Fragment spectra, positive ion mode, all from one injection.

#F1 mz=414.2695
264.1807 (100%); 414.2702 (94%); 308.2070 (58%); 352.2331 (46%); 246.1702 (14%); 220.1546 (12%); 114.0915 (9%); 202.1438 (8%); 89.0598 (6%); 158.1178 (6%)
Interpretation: Likely formula C18H39NO9 ([M+H]+, ion C18H40NO9+). Eluted at 8.9 min.
Annotated peaks: 89.0598 = C4H9O2+; 114.0915 = C6H12NO+; 158.1178 = C8H16NO2+; 202.1438 = C10H20NO3+; 220.1546 = C10H22NO4+ (loss of C8H18O5); 264.1807 = C12H26NO5+ (loss of C6H14O4); 308.2070 = C14H30NO6+ (loss of C4H10O3); 352.2331 = C16H34NO7+ (loss of C2H6O2); 414.2702 = precursor

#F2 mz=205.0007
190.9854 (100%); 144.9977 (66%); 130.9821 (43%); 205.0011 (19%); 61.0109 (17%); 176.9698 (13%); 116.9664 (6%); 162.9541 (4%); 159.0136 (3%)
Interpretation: No annotation. Eluted at 7.4 min.

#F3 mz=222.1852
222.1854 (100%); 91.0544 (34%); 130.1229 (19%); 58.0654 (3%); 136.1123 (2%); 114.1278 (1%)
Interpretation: Likely formula C14H24NO ([M]+, ion C14H24NO+). Likely class: Benzene and substituted derivatives. Eluted at 9.3 min.
Ranked candidates for C14H24NO [M]+: C[N+](C)(CCCCCO)Cc1ccccc1 (in silico) 19%; something else 81%
Annotated peaks: 58.0654 = C3H8N+ (loss of C11H16O); 91.0544 = C7H7+ (loss of C7H17NO); 130.1229 = C7H16NO+ (loss of C7H8); 136.1123 = C9H14N+ (loss of C5H10O); 222.1854 = precursor

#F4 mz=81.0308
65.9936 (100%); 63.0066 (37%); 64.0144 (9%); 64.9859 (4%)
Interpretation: Not annotated. Eluted at 7.3 min.

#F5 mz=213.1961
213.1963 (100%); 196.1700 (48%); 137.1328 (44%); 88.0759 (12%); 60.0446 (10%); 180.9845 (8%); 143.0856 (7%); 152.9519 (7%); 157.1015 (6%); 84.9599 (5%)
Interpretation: The ion is C12H25N2O+. Eluted at 10.8 min.
Annotated peaks: 60.0446 = C2H6NO+ (loss of C10H19N); 88.0759 = C4H10NO+ (loss of C8H15N); 137.1328 = C10H17+ (loss of C2H8N2O); 196.1700 = C12H22NO+ (loss of NH3); 213.1963 = precursor

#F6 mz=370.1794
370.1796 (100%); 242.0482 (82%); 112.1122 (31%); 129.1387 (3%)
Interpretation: Best structure, with high confidence: Amisulpride, CCN1CCCC1CNC(=O)c1cc(S(=O)(=O)CC)c(N)cc1OC (C17H27N3O4S, [M+H]+). Likely class: Benzene and substituted derivatives. Eluted at 10.6 min.
Ranked candidates for C17H27N3O4S [M+H]+: Amisulpride, CCN1CCCC1CNC(=O)c1cc(S(=O)(=O)CC)c(N)cc1OC 97%; something else 3%
Annotated peaks: 112.1122 = C7H14N+ (*CC1CCCN1CC); 242.0482 = C10H12NO4S+ (*C(=O)c1cc(S(=O)(=O)CC)c(N)cc1OC); 370.1796 = precursor

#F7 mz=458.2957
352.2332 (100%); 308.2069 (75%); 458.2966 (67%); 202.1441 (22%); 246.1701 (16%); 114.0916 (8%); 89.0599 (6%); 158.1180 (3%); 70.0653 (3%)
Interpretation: Ion formula probably C20H44NO10+. Eluted at 9.6 min.
Annotated peaks: 89.0599 = C4H9O2+; 114.0916 = C6H12NO+; 202.1441 = C10H20NO3+; 246.1701 = C12H24NO4+; 308.2069 = C14H30NO6+ (loss of C6H14O4); 352.2332 = C16H34NO7+ (loss of C4H10O3); 458.2966 = precursor

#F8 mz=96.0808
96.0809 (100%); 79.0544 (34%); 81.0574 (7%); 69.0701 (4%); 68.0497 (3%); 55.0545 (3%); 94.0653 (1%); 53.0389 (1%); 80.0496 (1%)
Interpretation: The ion is C6H10N+. Eluted at 10.0 min.
Annotated peaks: 55.0545 = C4H7+ (loss of C2H3N); 68.0497 = C4H6N+ (loss of C2H4); 69.0701 = C5H9+ (loss of HCN); 79.0544 = C6H7+ (loss of NH3); 96.0809 = precursor

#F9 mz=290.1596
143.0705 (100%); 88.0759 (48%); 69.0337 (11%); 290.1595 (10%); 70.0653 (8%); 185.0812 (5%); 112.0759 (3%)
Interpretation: Likely formula C13H23NO6 ([M+H]+, ion C13H24NO6+). Eluted at 10.1 min.
Annotated peaks: 69.0337 = C4H5O+; 70.0653 = C4H8N+; 88.0759 = C4H10NO+; 143.0705 = C7H11O3+ (loss of C6H13NO3); 185.0812 = C9H13O4+ (loss of C4H11NO2); 290.1595 = precursor

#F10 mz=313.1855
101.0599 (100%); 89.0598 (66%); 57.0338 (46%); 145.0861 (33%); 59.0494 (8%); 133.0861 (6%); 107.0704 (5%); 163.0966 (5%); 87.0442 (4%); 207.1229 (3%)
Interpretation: Likely formula C13H28O8 ([M+H]+, ion C13H29O8+). Likely class: Glycerolipids. Eluted at 10.1 min.
Ranked candidates for C13H28O8 [M+H]+: OCCOCCOCCOCC(O)COCCOCCO (in silico) 13%; OCCOCCOCCOCC(CO)OCCOCCO 8%; OCCOCCOCC(COCCO)OCCOCCO 4%; pentaerythritol ethoxylate (3/4 EO/OH), OCCOCC(COCCO)(COCCO)COCCO 3%; something else 72%
Annotated peaks: 57.0338 = C3H5O+; 59.0494 = C3H7O+; 87.0442 = C4H7O2+; 89.0598 = C4H9O2+; 101.0599 = C5H9O2+; 107.0704 = C4H11O3+; 133.0861 = C6H13O3+ (loss of C7H16O5); 145.0861 = C7H13O3+ (loss of C6H16O5); 163.0966 = C7H15O4+ (loss of C6H14O4)

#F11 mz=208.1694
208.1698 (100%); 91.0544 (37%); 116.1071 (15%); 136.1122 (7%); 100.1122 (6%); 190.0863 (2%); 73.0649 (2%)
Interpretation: The ion is C13H22NO+. Likely class: Benzene and substituted derivatives. Eluted at 7.2 min.
Ranked candidates for C13H22NO [M]+: C[N+](C)(CCCCO)Cc1ccccc1 (in silico) 14%; CCC(O)C[N+](C)(C)Cc1ccccc1 (in silico) 8%; something else 78%
Annotated peaks: 73.0649 = C4H9O+ (loss of C9H13N); 91.0544 = C7H7+ (loss of C6H15NO); 100.1122 = C6H14N+ (loss of C7H8O); 116.1071 = C6H14NO+ (loss of C7H8); 136.1122 = C9H14N+ (loss of C4H8O); 208.1698 = precursor

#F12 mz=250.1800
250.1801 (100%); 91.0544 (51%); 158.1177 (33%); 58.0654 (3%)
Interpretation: Likely formula C15H24NO2 ([M]+, ion C15H24NO2+). Likely class: Benzene and substituted derivatives. Eluted at 10.4 min.
Ranked candidates for C15H24NO2 [M]+: C[N+](C)(CCCCCC(=O)O)Cc1ccccc1 (in silico) 23%; something else 77%
Annotated peaks: 58.0654 = C3H8N+ (loss of C12H16O2); 91.0544 = C7H7+ (loss of C8H17NO2); 158.1177 = C8H16NO2+ (loss of C7H8); 250.1801 = precursor

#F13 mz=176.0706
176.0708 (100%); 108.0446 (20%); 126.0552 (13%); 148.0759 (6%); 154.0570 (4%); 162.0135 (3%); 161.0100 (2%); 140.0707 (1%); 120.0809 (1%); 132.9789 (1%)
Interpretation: The ion is C10H10NO2+. Eluted at 10.1 min.
Annotated peaks: 108.0446 = C6H6NO+ (loss of C4H4O); 120.0809 = C8H10N+ (loss of C2O2); 126.0552 = C6H8NO2+ (loss of C4H2); 148.0759 = C9H10NO+ (loss of CO); 176.0708 = precursor

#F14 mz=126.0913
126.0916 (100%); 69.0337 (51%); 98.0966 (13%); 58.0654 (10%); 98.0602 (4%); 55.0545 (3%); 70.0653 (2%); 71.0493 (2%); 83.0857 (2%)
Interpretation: The ion is C7H12NO+. Eluted at 9.7 min.
Annotated peaks: 55.0545 = C4H7+ (loss of C3H5NO); 58.0654 = C3H8N+ (loss of C4H4O); 69.0337 = C4H5O+ (loss of C3H7N); 70.0653 = C4H8N+ (loss of C3H4O); 98.0602 = C5H8NO+ (loss of C2H4); 98.0966 = C6H12N+ (loss of CO); 126.0916 = precursor

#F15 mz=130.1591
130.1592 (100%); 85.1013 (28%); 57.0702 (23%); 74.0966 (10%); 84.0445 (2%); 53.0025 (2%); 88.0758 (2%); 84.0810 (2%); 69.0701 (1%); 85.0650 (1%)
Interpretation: The ion is C8H20N+. Likely class: Organonitrogen compounds. Eluted at 10.1 min.
Annotated peaks: 57.0702 = C4H9+ (loss of C4H11N); 74.0966 = C4H12N+ (loss of C4H8); 85.1013 = C6H13+ (loss of C2H7N); 130.1592 = precursor

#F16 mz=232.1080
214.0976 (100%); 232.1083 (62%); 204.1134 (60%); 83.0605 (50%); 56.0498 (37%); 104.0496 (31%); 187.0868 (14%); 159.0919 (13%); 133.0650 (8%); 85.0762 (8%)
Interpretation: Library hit: 4-Formylaminoantipyrine; C12H13N3O2; [M+H]+; Cc1c(NC=O)c(=O)n(-c2ccccc2)n1C. Eluted at 10.7 min.
Annotated peaks: 56.0498 = C3H6N+ (loss of C9H8N2O2); 83.0605 = C4H7N2+ (loss of C8H7NO2); 85.0762 = C4H9N2+ (loss of C8H5NO2); 104.0496 = C7H6N+ (loss of C5H8N2O2); 159.0919 = C10H11N2+ (loss of C2H3NO2); 187.0868 = C11H11N2O+ (loss of CH3NO); 204.1134 = C11H14N3O+ (loss of CO); 214.0976 = C12H12N3O+ (loss of H2O); 232.1083 = precursor

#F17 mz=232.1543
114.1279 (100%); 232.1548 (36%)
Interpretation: The ion is C11H22NO4+. Eluted at 9.8 min.
Annotated peaks: 114.1279 = C7H16N+ (loss of C4H6O4); 232.1548 = precursor

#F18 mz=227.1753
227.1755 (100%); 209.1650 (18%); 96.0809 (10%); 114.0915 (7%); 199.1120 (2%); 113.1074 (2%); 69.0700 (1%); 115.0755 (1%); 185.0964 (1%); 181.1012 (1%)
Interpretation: The ion is C12H23N2O2+. Eluted at 9.1 min.
Annotated peaks: 69.0700 = C5H9+ (loss of C7H14N2O2); 96.0809 = C6H10N+ (loss of C6H13NO2); 113.1074 = C6H13N2+ (loss of C6H10O2); 114.0915 = C6H12NO+ (loss of C6H11NO); 115.0755 = C6H11O2+ (loss of C6H12N2); 209.1650 = C12H21N2O+ (loss of H2O); 227.1755 = precursor

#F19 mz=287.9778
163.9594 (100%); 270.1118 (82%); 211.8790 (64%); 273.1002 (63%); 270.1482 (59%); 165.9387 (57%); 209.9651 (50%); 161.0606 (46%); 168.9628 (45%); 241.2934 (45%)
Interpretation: No annotation. Eluted at 9.8 min.

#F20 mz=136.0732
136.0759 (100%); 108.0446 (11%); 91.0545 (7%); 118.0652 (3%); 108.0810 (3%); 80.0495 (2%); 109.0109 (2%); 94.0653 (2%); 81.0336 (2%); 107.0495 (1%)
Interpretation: The ion is C8H10NO+. Eluted at 10.1 min.
Annotated peaks: 80.0495 = C5H6N+ (loss of C3H4O); 81.0336 = C5H5O+ (loss of C3H5N); 91.0545 = C7H7+ (loss of CH3NO); 94.0653 = C6H8N+ (loss of C2H2O); 107.0495 = C7H7O+ (loss of CH3N); 108.0446 = C6H6NO+ (loss of C2H4); 108.0810 = C7H10N+ (loss of CO); 118.0652 = C8H8N+ (loss of H2O); 136.0759 = precursor

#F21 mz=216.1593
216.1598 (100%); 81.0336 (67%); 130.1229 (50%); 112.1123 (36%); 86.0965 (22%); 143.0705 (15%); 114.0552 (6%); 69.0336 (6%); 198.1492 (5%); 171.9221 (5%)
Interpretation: Likely formula C11H21NO3 ([M+H]+, ion C11H22NO3+). Eluted at 8.7 min.
Ranked candidates for C11H21NO3 [M+H]+: [3-(butylamino)-2-hydroxypropyl] 2-methylprop-2-enoate, C=C(C)C(=O)OCC(O)CNCCCC 13%; [3-(diethylamino)-2-hydroxypropyl] 2-methylprop-2-enoate, C=C(C)C(=O)OCC(O)CN(CC)CC 4%; something else 83%
Annotated peaks: 69.0336 = C4H5O+ (loss of C7H17NO2); 81.0336 = C5H5O+ (loss of C6H17NO2); 86.0965 = C5H12N+ (loss of C6H10O3); 112.1123 = C7H14N+ (loss of C4H8O3); 114.0552 = C5H8NO2+ (loss of C6H14O); 130.1229 = C7H16NO+ (loss of C4H6O2); 143.0705 = C7H11O3+ (loss of C4H11N); 198.1492 = C11H20NO2+ (loss of H2O); 216.1598 = precursor

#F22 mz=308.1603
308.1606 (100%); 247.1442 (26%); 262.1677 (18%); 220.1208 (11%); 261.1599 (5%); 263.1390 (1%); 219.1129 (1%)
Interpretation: Best formula C15H21N3O4 as [M+H]+; not identified further. Eluted at 9.9 min.
Annotated peaks: 220.1208 = C12H16N2O2+•; 247.1442 = C14H19N2O2+ (loss of CH3NO2); 308.1606 = precursor

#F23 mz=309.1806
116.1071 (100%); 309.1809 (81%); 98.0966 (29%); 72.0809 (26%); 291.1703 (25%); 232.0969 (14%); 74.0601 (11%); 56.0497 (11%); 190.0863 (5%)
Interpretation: [M+H]+, C16H24N2O4, CC(=O)Nc1ccc(OCC(O)CNC(C)C)c(C(C)=O)c1, Diacetolol [level 2]. Eluted at 10.3 min.
Annotated peaks: 56.0497 = C3H6N+; 72.0809 = C4H10N+ (*CNC(C)C); 74.0601 = C3H8NO+; 98.0966 = C6H12N+; 116.1071 = C6H14NO+ (*CC(O)CNC(C)C); 190.0863 = C11H12NO2+ (loss of C5H13NO2); 232.0969 = C13H14NO3+ (loss of C3H11NO); 291.1703 = C16H23N2O3+ (loss of H2O); 309.1809 = precursor

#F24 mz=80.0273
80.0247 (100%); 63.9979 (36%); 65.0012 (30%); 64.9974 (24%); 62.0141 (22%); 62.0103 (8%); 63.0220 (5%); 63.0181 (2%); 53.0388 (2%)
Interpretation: Not annotated. Eluted at 9.6 min.

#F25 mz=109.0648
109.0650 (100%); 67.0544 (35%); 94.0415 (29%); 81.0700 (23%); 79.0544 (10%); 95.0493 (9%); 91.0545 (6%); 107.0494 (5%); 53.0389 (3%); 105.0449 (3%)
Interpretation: The ion is C7H9O+. Eluted at 10.0 min.
Annotated peaks: 53.0389 = C4H5+ (loss of C3H4O); 67.0544 = C5H7+ (loss of C2H2O); 79.0544 = C6H7+ (loss of CH2O); 81.0700 = C6H9+ (loss of CO); 91.0545 = C7H7+ (loss of H2O); 94.0415 = C6H6O+•; 95.0493 = C6H7O+ (loss of CH2); 109.0650 = precursor

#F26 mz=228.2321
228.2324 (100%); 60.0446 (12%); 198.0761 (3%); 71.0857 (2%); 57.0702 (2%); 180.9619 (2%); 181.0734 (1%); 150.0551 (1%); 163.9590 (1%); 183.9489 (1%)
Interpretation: Likely formula C14H29NO ([M+H]+, ion C14H30NO+). Eluted at 10.2 min.
Ranked candidates for C14H29NO [M+H]+: N-dodecylacetamide, CCCCCCCCCCCCNC(C)=O 52%; something else 48%
Annotated peaks: 57.0702 = C4H9+ (loss of C10H21NO); 60.0446 = C2H6NO+ (loss of C12H24); 71.0857 = C5H11+ (loss of C9H19NO); 228.2324 = precursor

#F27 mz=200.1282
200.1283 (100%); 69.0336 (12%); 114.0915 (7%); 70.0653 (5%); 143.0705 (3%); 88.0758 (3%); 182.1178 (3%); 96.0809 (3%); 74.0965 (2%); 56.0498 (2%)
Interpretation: The ion is C10H18NO3+. Eluted at 8.5 min.
Annotated peaks: 56.0498 = C3H6N+ (loss of C7H12O3); 69.0336 = C4H5O+ (loss of C6H13NO2); 70.0653 = C4H8N+ (loss of C6H10O3); 74.0965 = C4H12N+ (loss of C6H6O3); 88.0758 = C4H10NO+ (loss of C6H8O2); 96.0809 = C6H10N+ (loss of C4H8O3); 114.0915 = C6H12NO+ (loss of C4H6O2); 143.0705 = C7H11O3+ (loss of C3H7N); 182.1178 = C10H16NO2+ (loss of H2O); 200.1283 = precursor

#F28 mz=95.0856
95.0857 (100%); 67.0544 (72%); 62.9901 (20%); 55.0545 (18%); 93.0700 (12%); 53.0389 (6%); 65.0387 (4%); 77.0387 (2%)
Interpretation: The ion is C7H11+. Eluted at 7.2 min.
Annotated peaks: 53.0389 = C4H5+ (loss of C3H6); 55.0545 = C4H7+ (loss of C3H4); 65.0387 = C5H5+ (loss of C2H6); 67.0544 = C5H7+ (loss of C2H4); 95.0857 = precursor

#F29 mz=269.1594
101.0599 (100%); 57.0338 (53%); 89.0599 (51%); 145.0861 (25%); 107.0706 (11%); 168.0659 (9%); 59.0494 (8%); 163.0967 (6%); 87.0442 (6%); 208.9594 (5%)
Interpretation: Likely formula C11H24O7 ([M+H]+, ion C11H25O7+). Eluted at 9.1 min.
Ranked candidates for C11H24O7 [M+H]+: 1,3-bis[2-(2-hydroxyethoxy)ethoxy]propan-2-ol, OCCOCCOCC(O)COCCOCCO 20%; OCCOCCOCC(CO)OCCOCCO (in silico) 4%; something else 76%
Annotated peaks: 57.0338 = C3H5O+; 59.0494 = C3H7O+; 87.0442 = C4H7O2+ (loss of C7H18O5); 89.0599 = C4H9O2+ (loss of C7H16O5); 101.0599 = C5H9O2+ (loss of C6H16O5); 107.0706 = C4H11O3+ (loss of C7H14O4); 145.0861 = C7H13O3+ (loss of C4H12O4); 163.0967 = C7H15O4+ (loss of C4H10O3)

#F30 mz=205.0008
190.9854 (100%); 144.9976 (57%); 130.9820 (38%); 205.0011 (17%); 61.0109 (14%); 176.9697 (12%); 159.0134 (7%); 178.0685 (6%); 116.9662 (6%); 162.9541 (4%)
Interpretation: Not annotated. Eluted at 9.4 min.

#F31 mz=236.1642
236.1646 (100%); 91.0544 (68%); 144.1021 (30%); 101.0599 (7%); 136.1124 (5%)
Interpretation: Likely formula C14H22NO2 ([M]+, ion C14H22NO2+). Eluted at 9.3 min.
Ranked candidates for C14H22NO2 [M]+: C[N+](C)(CCCCC(=O)O)Cc1ccccc1 (in silico) 17%; something else 83%
Annotated peaks: 91.0544 = C7H7+ (loss of C7H15NO2); 101.0599 = C5H9O2+ (loss of C9H13N); 136.1124 = C9H14N+ (loss of C5H8O2); 144.1021 = C7H14NO2+ (loss of C7H8); 236.1646 = precursor

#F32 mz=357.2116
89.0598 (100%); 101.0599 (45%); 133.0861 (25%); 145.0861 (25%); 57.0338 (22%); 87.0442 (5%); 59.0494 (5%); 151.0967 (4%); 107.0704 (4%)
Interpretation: Likely formula C15H32O9 ([M+H]+, ion C15H33O9+). Likely class: Glycerolipids. Eluted at 10.7 min.
Ranked candidates for C15H32O9 [M+H]+: 1,3-bis[2-[2-(2-hydroxyethoxy)ethoxy]ethoxy]propan-2-ol, OCCOCCOCCOCC(O)COCCOCCOCCO 16%; something else 84%
Annotated peaks: 57.0338 = C3H5O+; 59.0494 = C3H7O+; 87.0442 = C4H7O2+; 89.0598 = C4H9O2+; 101.0599 = C5H9O2+; 133.0861 = C6H13O3+; 145.0861 = C7H13O3+

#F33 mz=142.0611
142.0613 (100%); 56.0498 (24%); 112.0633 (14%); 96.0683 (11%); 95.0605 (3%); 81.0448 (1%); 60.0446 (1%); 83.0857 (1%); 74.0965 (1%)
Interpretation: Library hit: dimetridazole; C5H7N3O2; [M+H]+; Cc1ncc([N+](=O)[O-])n1C. Compound class: Organoheterocyclic compounds > Azoles. Eluted at 7.7 min.
Annotated peaks: 56.0498 = C3H6N+ (loss of C2H2N2O2); 81.0448 = C4H5N2+ (loss of CH3NO2); 142.0613 = precursor

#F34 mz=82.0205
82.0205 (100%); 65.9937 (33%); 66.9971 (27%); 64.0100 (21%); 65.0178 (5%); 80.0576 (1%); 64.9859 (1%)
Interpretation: No confident match or formula. Eluted at 10.0 min.

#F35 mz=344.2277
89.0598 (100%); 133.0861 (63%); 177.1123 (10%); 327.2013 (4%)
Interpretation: [M+NH4]+ of C14H30O8: heptaethylene glycol, OCCOCCOCCOCCOCCOCCOCCO, or an isomer much like it. Likely class: Organooxygen compounds. Eluted at 10.4 min.
Ranked candidates for C14H30O8 [M+NH4]+: heptaethylene glycol, OCCOCCOCCOCCOCCOCCOCCO 48%; something else 52%
Annotated peaks: 89.0598 = C4H9O2+; 133.0861 = C6H13O3+; 177.1123 = C8H17O4+ (loss of C6H17NO4)

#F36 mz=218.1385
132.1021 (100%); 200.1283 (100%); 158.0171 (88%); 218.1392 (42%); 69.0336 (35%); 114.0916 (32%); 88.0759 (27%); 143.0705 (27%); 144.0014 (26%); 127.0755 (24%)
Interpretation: The ion is C10H20NO4+. Eluted at 8.4 min.
Annotated peaks: 69.0336 = C4H5O+ (loss of C6H15NO3); 88.0759 = C4H10NO+ (loss of C6H10O3); 114.0916 = C6H12NO+ (loss of C4H8O3); 127.0755 = C7H11O2+ (loss of C3H9NO2); 132.1021 = C6H14NO2+ (loss of C4H6O2); 143.0705 = C7H11O3+ (loss of C3H9NO); 200.1283 = C10H18NO3+ (loss of H2O); 218.1392 = precursor

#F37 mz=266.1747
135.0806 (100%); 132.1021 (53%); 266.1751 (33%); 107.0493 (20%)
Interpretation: The ion is C15H24NO3+. Eluted at 9.1 min.
Annotated peaks: 107.0493 = C7H7O+ (loss of C8H17NO2); 132.1021 = C6H14NO2+ (loss of C9H10O); 135.0806 = C9H11O+ (loss of C6H13NO2); 266.1751 = precursor

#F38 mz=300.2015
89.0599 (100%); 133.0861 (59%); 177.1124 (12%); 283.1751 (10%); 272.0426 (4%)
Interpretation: [M+NH4]+ of C12H26O7: Hexaethylene glycol, OCCOCCOCCOCCOCCOCCO, or an isomer much like it. Likely class: Organooxygen compounds. Eluted at 9.7 min.
Ranked candidates for C12H26O7 [M+NH4]+: Hexaethylene glycol, OCCOCCOCCOCCOCCOCCO 47%; something else 53%
Annotated peaks: 89.0599 = C4H9O2+; 133.0861 = C6H13O3+ (loss of C6H17NO4); 283.1751 = C12H27O7+ (loss of NH3)

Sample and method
Acquired on: Q Exactive HF
Study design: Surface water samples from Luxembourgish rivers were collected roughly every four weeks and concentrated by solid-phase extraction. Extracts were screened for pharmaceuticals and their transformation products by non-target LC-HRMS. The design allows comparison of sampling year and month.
This injection: method: LC-HRMS Q Exactive HF, positive mode; setting: river, Luxembourg monitoring; material: river surface water; extract: solid-phase extraction (HLB disk), acetonitrile/water 10:90
Dataset: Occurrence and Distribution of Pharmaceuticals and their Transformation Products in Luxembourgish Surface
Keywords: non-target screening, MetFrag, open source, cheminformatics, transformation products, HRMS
